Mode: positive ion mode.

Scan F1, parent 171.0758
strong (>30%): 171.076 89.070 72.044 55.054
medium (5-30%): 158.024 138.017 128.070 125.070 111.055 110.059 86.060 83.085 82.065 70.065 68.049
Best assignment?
Composition C7H11N2O3+; not identified further. Confidence 0.99. RT = 214 s CE 35.

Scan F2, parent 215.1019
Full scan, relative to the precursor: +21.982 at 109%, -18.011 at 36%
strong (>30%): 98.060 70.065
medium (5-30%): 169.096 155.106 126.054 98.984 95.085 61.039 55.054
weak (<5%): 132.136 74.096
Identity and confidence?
Peaks explained: 126.054 C6H8NO2+, 98.060 C5H8NO+, 95.085 C7H11+, 70.065 C4H8N+. Ion C9H15N2O4+, likely [M+H]+ of C9H14N2O4; structure open. Class: Carboxylic acids and derivatives. Confidence 0.96. RT = 217 s CE 35.
Chance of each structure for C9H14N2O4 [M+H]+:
- CC(NC(=O)C1CCCN1C=O)C(=O)O (in silico) 0.19
- something else 0.81

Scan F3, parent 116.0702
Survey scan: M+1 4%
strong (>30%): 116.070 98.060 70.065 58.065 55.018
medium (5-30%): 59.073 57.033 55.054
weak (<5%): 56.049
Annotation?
Main product ions: 98.060 C5H8NO+, 70.065 C4H8N+, 55.018 C3H3O+. Ion C5H10NO2+, likely [M+H]+ of C5H9NO2; structure open. Confidence 0.91. RT = 221 s CE 35.
Chance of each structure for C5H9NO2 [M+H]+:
- 5-(hydroxymethyl)pyrrolidin-2-one, O=C1CCC(CO)N1 0.07
- 5-iminopentanoic acid, N=CCCCC(=O)O 0.04
- something else 0.89

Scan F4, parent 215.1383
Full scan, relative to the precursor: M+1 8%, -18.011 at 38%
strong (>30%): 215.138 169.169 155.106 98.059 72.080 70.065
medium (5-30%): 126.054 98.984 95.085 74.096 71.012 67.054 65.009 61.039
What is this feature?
Fragment formulas: 155.106 C9H15O2+, 98.059 C5H8NO+, 72.080 C4H10N+. Ion C10H19N2O3+, likely [M+H]+ of C10H18N2O3; structure open. Confidence 0.98. RT = 220 s CE 35.
Chance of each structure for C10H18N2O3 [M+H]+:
- Dethiobiotin, CC1NC(=O)NC1CCCCCC(=O)O 0.23
- something else 0.77

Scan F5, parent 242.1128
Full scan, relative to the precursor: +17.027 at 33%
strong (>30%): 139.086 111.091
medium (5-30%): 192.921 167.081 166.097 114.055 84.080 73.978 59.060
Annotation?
Main product ions: 167.081 C8H11N2O2+, 166.097 C8H12N3O+, 139.086 C7H11N2O+, 114.055 C5H8NO2+, 111.091 C6H11N2+, 84.080 C5H10N+. Ion C10H16N3O4+, likely [M+H]+ of C10H15N3O4; structure open. Class: Carboxylic acids and derivatives. Confidence 0.73. RT = 229 s CE 35.

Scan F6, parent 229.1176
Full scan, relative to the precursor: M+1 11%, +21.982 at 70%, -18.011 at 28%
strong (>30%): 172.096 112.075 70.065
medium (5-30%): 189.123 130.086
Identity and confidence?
Peaks explained: 172.096 C8H14NO3+, 112.075 C6H10NO+, 70.065 C4H8N+. Ion C10H17N2O4+, likely [M+H]+ of C10H16N2O4; structure open. Confidence 0.71. RT = 219 s CE 35.

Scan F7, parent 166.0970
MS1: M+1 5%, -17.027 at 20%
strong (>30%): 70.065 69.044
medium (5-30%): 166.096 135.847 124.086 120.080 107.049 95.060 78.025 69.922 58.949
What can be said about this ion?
Composition C8H12N3O+; not identified further. Confidence 0.99. RT = 228 s CE 35.

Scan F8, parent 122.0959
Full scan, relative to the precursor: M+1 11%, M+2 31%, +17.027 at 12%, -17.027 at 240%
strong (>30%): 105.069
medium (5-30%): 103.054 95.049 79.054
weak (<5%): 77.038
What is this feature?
Assigned ions: 105.069 C8H9+, 79.054 C6H7+. Neutral formula C8H11N ([M+H]+); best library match Phenethylamine, SMILES NCCc1ccccc1. Compound class: Benzene and substituted derivatives. RT = 226 s CE 35.

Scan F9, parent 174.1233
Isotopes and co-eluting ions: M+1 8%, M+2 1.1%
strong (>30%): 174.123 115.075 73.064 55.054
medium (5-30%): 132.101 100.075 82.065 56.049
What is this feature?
Peaks explained: 115.075 C6H11O2+, 73.064 C4H9O+, 55.054 C4H7+. Ion C7H16N3O2+, likely [M+H]+ of C7H15N3O2; structure open. Confidence 0.99. RT = 224 s CE 35.

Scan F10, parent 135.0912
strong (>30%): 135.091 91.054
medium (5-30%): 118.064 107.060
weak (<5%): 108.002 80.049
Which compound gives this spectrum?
Composition C8H11N2+; not identified further. Class: Benzene and substituted derivatives. Confidence 1.00. RT = 225 s CE 35.

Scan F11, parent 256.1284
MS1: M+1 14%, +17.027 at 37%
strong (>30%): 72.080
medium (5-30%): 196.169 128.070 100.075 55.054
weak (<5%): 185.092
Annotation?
Composition C11H18N3O4+; not identified further. Class: Carboxylic acids and derivatives. Confidence 0.99. RT = 214 s CE 35.

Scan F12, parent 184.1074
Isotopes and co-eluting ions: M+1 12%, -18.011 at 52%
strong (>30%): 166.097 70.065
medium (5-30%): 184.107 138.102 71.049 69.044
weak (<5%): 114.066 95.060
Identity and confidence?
Assigned ions: 166.097 C8H12N3O+, 138.102 C7H12N3+, 70.065 C4H8N+. Composition C8H14N3O2+; not identified further. Confidence 0.99. RT = 230 s CE 35.

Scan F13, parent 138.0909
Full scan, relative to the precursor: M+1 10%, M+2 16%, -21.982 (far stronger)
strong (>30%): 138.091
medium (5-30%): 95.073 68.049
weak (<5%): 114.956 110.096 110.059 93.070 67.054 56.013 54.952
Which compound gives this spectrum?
Fragments: 110.096 C7H12N+, 110.059 C6H8NO+, 93.070 C7H9+, 68.049 C4H6N+, 67.054 C5H7+, 56.013 C2H2NO+. Composition C8H12NO+; not identified further. Confidence 0.95. RT = 214 s CE 35.

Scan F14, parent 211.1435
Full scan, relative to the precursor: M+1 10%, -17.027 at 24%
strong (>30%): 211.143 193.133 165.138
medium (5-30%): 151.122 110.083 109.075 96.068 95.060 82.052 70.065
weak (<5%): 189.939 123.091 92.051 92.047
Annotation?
Ion C11H19N2O2+, likely [M+H]+ of C11H18N2O2; structure open. Confidence 0.98. RT = 222 s CE 35.

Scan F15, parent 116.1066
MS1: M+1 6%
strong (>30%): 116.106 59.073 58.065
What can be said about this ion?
Composition C6H14NO+; not identified further. Confidence 1.00. RT = 215 s CE 35.

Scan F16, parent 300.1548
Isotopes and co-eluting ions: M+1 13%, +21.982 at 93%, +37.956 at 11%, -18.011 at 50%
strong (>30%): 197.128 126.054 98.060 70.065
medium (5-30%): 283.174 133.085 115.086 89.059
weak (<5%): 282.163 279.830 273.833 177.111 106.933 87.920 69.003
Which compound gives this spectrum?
Ion C13H22N3O5+, likely [M+H]+ of C13H21N3O5; structure open. Confidence 0.93. RT = 220 s CE 35.
Chance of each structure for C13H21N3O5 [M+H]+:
- CC(C)C(NC(=O)C1CCCN1C=O)C(=O)NCC(=O)O (in silico) 0.14
- CC(C)C(NC(=O)CNC(=O)C1CCCN1C=O)C(=O)O (in silico) 0.07
- something else 0.79

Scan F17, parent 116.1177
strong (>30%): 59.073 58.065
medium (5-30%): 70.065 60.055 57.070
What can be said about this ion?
Composition C5H14N3+; not identified further. Confidence 0.99. RT = 212 s CE 35.

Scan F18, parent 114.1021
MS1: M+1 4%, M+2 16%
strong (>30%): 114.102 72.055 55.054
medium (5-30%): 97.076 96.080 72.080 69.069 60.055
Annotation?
Ion C5H12N3+, likely [M+H]+ of C5H11N3; structure open. Class: Organonitrogen compounds. Confidence 0.99. RT = 224 s CE 35.
Chance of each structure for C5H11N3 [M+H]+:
- 2-but-3-enylguanidine, C=CCCN=C(N)N 0.34
- 2-(cyclopropylmethyl)guanidine, NC(N)=NCC1CC1 0.05
- something else 0.61

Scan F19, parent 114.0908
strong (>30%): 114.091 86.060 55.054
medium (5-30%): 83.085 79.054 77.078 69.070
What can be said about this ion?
Main product ions: 86.060 C4H8NO+, 79.054 C6H7+, 69.070 C5H9+, 55.054 C4H7+. Ion C6H12NO+, likely [M+H]+ of C6H11NO; structure open. Confidence 0.96. RT = 213 s CE 35.
Chance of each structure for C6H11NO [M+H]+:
- Cyclohexanone oxime, ON=C1CCCCC1 0.15
- something else 0.85

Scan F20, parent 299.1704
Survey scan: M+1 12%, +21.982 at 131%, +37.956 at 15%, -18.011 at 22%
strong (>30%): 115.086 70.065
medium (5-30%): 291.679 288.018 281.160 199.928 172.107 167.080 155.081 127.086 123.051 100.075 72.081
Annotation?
Ion C13H23N4O4+, likely [M+H]+ of C13H22N4O4; structure open. Confidence 0.96. RT = 220 s CE 35.
Chance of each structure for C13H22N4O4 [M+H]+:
- CC(C)C(NC=O)C(=O)NCC(=O)N1CCCC1C(N)=O (in silico) 0.13
- something else 0.87

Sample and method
Mass spectrometer: Obitrap ID-X Tribrid
Sample: method: HILIC, positive ESI, metabolomics; run type: pooled QC; material: Bone
Title: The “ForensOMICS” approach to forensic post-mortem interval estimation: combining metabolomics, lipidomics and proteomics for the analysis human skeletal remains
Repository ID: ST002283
